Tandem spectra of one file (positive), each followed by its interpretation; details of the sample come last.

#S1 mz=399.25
381.3154 , 22;
299.1611 , 63 C12H28O6P+;
199.0727 , 1000 C6H16O5P+;
173.1320 , 23;
161.1320 , 39;
159.1169 , 44;
147.1164 , 41;
145.1009 , 23;
143.0103 , 354 C2H8O5P+;
135.1166 , 21;
133.1010 , 44;
125.0964 , 24;
124.9998 , 110 C2H6O4P+;
121.1013 , 44;
109.1014 , 68;
105.0339 , 98;
101.0964 , 516
Annotation?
Formula C18H39O7P, ion [M+H]+. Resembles Tri(butoxyethyl)phosphate (CCCCOCCOP(=O)(OCCOCCCC)OCCOCCCC) but not peak for peak; possibly an isomer. Belongs to Organic acids and derivatives / Organic phosphoric acids and derivatives. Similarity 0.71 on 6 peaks. Retention 5.5 min.

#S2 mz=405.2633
387.2419 , 166;
369.2420 , 517 C24H33O3+;
351.2312 , 1000 C24H31O2+;
333.2206 , 272;
323.2362 , 497 C23H31O+;
309.1845 , 67 C21H25O2+;
305.2260 , 449 C23H29+;
269.1529 , 82;
245.1376 , 281;
243.1375 , 144 C16H19O2+;
227.1265 , 250;
217.1430 , 250;
209.1324 , 69 C16H17+;
197.1323 , 76 C15H17+;
195.1164 , 100 C15H15+;
189.1119 , 520;
171.1017 , 154;
159.1165 , 82 C12H15+;
153.0908 , 78;
143.1063 , 88;
125.0961 , 596;
107.0859 , 164 C8H11+
What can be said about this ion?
Formula C24H36O5, ion [M+H]+. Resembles 3a-7,12-diketo-cholanic-acid (CC(CCC(=O)O)C1CCC2C3C(=O)CC4CC(O)CCC4(C)C3CC(=O)C12C) but not peak for peak; possibly an isomer. Class: Steroids and steroid derivatives. Retention 3.7 min.

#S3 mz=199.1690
181.1584 , 331 C12H21O+;
163.1479 , 1000 C12H19+;
158.0025 , 41;
156.1746 , 41;
153.1271 , 57;
140.0467 , 46;
139.1480 , 42;
139.1118 , 92 C9H15O+;
135.1166 , 197 C10H15+;
135.0801 , 26;
125.0963 , 160 C8H13O+;
125.0024 , 51;
123.1169 , 125 C9H15+;
121.1013 , 381;
115.0755 , 70 C6H11O2+;
113.0961 , 26;
111.1170 , 189;
111.0807 , 196 C7H11O+;
109.1016 , 137 C8H13+;
107.0858 , 524 C8H11+;
101.0599 , 45 C5H9O2+;
100.0760 , 89
Best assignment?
Formula C12H22O2, ion [M+H]+. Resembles gamma-Dodecalactone (CCCCCCCCC1CCC(=O)O1) but not peak for peak; possibly an isomer. Belongs to Organoheterocyclic compounds > Lactones. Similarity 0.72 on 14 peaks. Retention 3.9 min.

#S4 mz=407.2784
371.2574 , 202 C24H35O3+;
353.2468 , 1000 C24H33O2+;
335.2362 , 429 C24H31O+;
325.2516 , 100 C23H33O+;
317.2260 , 99 C24H29+;
307.2413 , 647 C23H31+;
285.1843 , 80;
271.1687 , 120;
253.1581 , 61;
245.1532 , 136 C16H21O2+;
243.1375 , 600;
231.1739 , 101 C16H23O+;
227.1427 , 79;
225.1634 , 71;
213.1634 , 181 C16H21+;
199.1477 , 78 C15H19+;
197.1322 , 95 C15H17+;
191.1063 , 62 C12H15O2+;
161.1321 , 60 C12H17+;
159.1166 , 51 C12H15+;
147.1165 , 89 C11H15+;
145.1010 , 78 C11H13+
Best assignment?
[M+H]+ of 3-alpha-7-beta-12-keto (C24H38O5); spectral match. CC(CCC(=O)O)C1CCC2C3C(O)CC4CC(O)CCC4(C)C3CC(=O)C12C. Retention 4.0 min.

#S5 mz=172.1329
172.1329 , 408 C9H18NO2+ (precursor);
154.1224 , 1000 C9H16NO+;
148.9769 , 28;
137.0960 , 99 C9H13O+;
136.1119 , 63 C9H14N+;
130.9664 , 32;
119.0856 , 76 C9H11+;
111.1170 , 40;
109.1014 , 292 C8H13+
What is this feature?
[M+H]+ of C9H17NO2. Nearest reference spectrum gabapentin, NCC1(CC(=O)O)CCCCC1; the fit is partial, so an isomer is as likely. (Organic acids and derivatives / Carboxylic acids and derivatives). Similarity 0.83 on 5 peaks. Retention 2.1 min.

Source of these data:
Organisms in the study include: Homo sapiens, Felis catus
Instrument: qExactive
Preparation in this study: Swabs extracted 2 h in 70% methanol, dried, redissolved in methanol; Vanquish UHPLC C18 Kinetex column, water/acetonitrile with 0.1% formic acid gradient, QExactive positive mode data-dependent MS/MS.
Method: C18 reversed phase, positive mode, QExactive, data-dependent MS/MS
Extract: 70% methanol swab extract
Data set: Fermentation Festival Samples GNPS
